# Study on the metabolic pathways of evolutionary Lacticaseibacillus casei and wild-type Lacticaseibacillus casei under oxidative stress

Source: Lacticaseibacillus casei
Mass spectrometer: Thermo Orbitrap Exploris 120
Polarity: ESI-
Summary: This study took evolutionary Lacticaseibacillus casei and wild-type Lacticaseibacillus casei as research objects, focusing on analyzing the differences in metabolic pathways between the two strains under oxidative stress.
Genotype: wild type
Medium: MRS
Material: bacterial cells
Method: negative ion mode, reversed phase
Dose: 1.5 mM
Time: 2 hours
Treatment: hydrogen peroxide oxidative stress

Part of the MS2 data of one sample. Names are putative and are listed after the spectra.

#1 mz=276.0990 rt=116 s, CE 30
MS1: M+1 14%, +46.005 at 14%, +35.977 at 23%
96.009 <32> 96.970 <24> 98.025 <36> 110.025 <26> 111.020 <45> [C4H3N2O2-] 127.051 <48> [C5H7N2O2-] 152.047 <57> [C6H6N3O2-] 153.030 <115> [C6H5N2O3-] 162.057 <65> [C9H8NO2-] 170.057 <999> [C6H8N3O3-] 186.022 <76> 230.012 <22> 276.099 <275> [precursor]
#2 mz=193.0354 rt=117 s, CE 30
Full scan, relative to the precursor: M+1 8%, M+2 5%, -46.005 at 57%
44.998 <999> [CHO2-] 64.948 <91> 87.008 <133> [C3H3O3-] 102.934 <195> 102.949 <232> 111.009 <255> [C5H3O3-] 143.895 <106> 147.030 <182> [C5H7O5-] 148.901 <143> 158.846 <148> 164.896 <181>
#3 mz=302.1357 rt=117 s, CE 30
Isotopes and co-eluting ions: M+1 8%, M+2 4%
52.072 <31> 71.014 <116> [C3H3O2-] 88.041 <204> [C3H6NO2-] 115.004 <359> [C4H3O4-] 116.072 <32> 132.031 <104> [C4H6NO4-] 169.099 <67> [C8H13N2O2-] 186.125 <999> [C8H16N3O2-] 187.109 <366> [C8H15N2O3-] 214.156 <32> 258.147 <150> 302.136 <221> [precursor]
#4 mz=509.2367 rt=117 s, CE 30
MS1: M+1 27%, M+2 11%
88.041 <113> [C3H6NO2-] 110.024 <193> [C5H4NO2-] 114.056 <55> [C5H8NO2-] 153.067 <193> [C7H9N2O2-] 185.093 <498> [C8H13N2O3-] 341.147 <62> [C14H21N4O6-] 355.164 <94> [C17H25NO7-•] 420.189 <120> [C19H26N5O6-] 509.237 <999> [precursor]
#5 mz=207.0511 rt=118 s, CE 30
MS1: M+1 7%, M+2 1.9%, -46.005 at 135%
59.014 <232> [C2H3O2-] 73.029 <679> [C3H5O2-] 73.946 <37> 89.024 <57> [C3H5O3-] 101.941 <211> 117.936 <102> 125.873 <124> 127.871 <235> 133.051 <174> [C5H9O4-] 145.931 <125> 161.046 <999> [C6H9O5-] 162.840 <47> 162.983 <187> 163.847 <87>
#6 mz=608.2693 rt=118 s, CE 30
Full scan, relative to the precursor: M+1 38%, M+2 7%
74.025 <64> [C2H4NO2-] 110.025 <111> [C5H4NO2-] 129.067 <28> [C5H9N2O2-] 143.082 <91> 153.067 <179> [C7H9N2O2-] 187.072 <160> [C7H11N2O4-] 226.945 <23> 266.114 <205> [C12H16N3O4-] 284.125 <82> [C12H18N3O5-] 341.146 <24> 420.189 <445> [C19H26N5O6-] 454.196 <58> 497.223 <20> 608.269 <999> [precursor]
#7 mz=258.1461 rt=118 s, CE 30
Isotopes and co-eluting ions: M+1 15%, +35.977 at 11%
68.017 <62> 74.025 <999> [C2H4NO2-] 143.119 <97> [C7H15N2O-] 153.104 <78> [C8H13N2O-] 183.115 <304> [C9H15N2O2-] 214.156 <458> [C10H20N3O2-] 219.846 <164> 221.843 <301> 258.148 <418> [precursor]
#8 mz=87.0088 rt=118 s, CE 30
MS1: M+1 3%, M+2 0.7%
41.003 <26> [C2HO-] 43.019 <37> [C2H3O-] 59.014 <10> [C2H3O2-] 87.009 <999> [precursor]

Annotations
1 (276.0990): C13H14N3O4-; most likely C13H15N3O4 as [M-H]-. No structure assigned.
Chance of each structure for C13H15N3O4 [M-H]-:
  NC(=O)CC1NC(=O)C(Cc2ccc(O)cc2)NC1=O (in silico): 0.18
  O=C1CNC(=O)C(Cc2ccc(O)cc2)NC(=O)CN1 (in silico): 0.03
  not listed: 0.79
2 (193.0354): Ion formula C6H9O7-; adduct and structure open.
3 (302.1357): Ion formula C12H20N3O6-; adduct and structure open.
4 (509.2367): C22H33N6O8-; most likely C22H34N6O8 as [M-H]-. No structure assigned.
Chance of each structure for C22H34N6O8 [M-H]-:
  CC(NC(=O)C1CCCN1C(=O)CNC(=O)C1CC(O)CN1C(=O)C1CCCN1C(=O)CN)C(=O)O: 0.19
  CC(NC(=O)C1CCCN1C(=O)CNC(=O)C1CC(O)CN1C(=O)CNC(=O)C1CCCN1)C(=O)O (in silico): 0.08
  not listed: 0.73
5 (207.0511): Ion formula C7H11O7-; adduct and structure open.
6 (608.2693): Ion formula C26H38N7O10-; adduct and structure open.
7 (258.1461): Ion formula C11H20N3O4-; adduct and structure open.
8 (87.0088): Ion formula C3H3O3-; adduct and structure open.
